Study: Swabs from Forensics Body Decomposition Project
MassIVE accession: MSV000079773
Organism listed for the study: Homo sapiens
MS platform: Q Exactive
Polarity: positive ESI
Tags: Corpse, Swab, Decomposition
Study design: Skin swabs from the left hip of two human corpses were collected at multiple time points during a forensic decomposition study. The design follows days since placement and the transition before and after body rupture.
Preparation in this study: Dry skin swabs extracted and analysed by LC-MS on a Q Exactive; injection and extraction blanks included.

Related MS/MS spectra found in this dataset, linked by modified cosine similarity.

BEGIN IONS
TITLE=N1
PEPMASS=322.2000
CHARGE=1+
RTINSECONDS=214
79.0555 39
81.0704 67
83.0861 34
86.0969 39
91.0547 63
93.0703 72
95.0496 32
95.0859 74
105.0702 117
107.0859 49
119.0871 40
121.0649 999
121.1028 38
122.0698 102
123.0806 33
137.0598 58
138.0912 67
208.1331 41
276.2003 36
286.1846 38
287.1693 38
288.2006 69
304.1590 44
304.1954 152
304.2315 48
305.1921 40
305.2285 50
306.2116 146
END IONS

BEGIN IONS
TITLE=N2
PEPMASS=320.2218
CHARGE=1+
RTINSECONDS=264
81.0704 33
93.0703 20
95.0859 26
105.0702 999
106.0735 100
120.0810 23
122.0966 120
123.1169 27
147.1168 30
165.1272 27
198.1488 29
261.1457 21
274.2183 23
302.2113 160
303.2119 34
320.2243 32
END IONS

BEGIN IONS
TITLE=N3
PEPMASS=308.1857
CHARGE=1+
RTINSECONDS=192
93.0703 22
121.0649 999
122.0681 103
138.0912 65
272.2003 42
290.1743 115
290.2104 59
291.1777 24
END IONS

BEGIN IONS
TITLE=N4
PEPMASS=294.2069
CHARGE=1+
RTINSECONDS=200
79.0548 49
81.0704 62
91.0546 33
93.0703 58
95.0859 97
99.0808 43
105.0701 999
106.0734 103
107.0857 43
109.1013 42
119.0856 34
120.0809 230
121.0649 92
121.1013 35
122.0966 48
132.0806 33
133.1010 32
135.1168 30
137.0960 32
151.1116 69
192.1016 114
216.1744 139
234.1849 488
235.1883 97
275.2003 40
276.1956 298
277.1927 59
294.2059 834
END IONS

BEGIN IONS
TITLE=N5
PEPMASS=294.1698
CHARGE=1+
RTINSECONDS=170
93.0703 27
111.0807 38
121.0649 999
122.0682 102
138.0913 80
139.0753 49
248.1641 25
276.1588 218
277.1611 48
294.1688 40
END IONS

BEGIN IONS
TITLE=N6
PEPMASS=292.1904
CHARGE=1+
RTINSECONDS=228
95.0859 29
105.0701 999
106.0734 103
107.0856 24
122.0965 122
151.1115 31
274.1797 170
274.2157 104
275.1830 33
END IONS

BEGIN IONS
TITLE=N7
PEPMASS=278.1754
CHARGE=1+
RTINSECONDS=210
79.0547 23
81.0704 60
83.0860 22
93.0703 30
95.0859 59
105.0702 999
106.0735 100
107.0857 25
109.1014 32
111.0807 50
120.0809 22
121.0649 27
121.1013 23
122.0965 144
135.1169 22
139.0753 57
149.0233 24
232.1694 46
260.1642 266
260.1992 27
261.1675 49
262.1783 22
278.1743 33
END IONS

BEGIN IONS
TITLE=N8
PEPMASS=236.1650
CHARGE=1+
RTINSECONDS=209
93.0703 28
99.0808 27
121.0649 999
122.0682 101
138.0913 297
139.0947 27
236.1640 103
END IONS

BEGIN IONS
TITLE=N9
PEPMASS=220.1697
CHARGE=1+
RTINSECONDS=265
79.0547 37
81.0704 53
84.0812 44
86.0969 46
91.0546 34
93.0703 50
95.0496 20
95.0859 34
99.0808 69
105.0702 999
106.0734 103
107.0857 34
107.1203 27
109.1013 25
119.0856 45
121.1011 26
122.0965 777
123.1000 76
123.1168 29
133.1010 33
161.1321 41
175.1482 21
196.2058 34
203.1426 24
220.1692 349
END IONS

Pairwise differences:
N8 - N9: 15.9953 (+O)
N7 - N9: 58.0057 (+C2H2O2)
N2 - N7: 42.0465 (+C3H6)
N5 - N7: 15.9945 (+O)
N6 - N7: 14.0150 (+CH2)
N4 - N7: 16.0316 (+CH4)
N3 - N5: 14.0159 (+CH2)
N1 - N5: 28.0302 (+C2H4)

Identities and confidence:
N8: C14H21NO2, [M+H]+, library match (level 2). SMILES CCCCCC(=O)NCCc1ccc(O)cc1
N9: Likely formula C14H21NO ([M+H]+, ion C14H22NO+). Class: Fatty Acyls. Confidence 0.98.
N7: Likely formula C16H23NO3 ([M+H]+, ion C16H24NO3+).
N2: Ion formula C19H30NO3+; adduct and structure open.
N5: Ion formula C16H24NO4+; adduct and structure open.
N6: Likely formula C17H25NO3 ([M+H]+, ion C17H26NO3+). Class: Fatty Acyls.
N4: Ion formula C17H28NO3+; adduct and structure open. Confidence 1.00.
N3: Likely formula C17H25NO4 ([M+H]+, ion C17H26NO4+). Confidence 0.97.
N1: Ion formula C18H28NO4+; adduct and structure open.
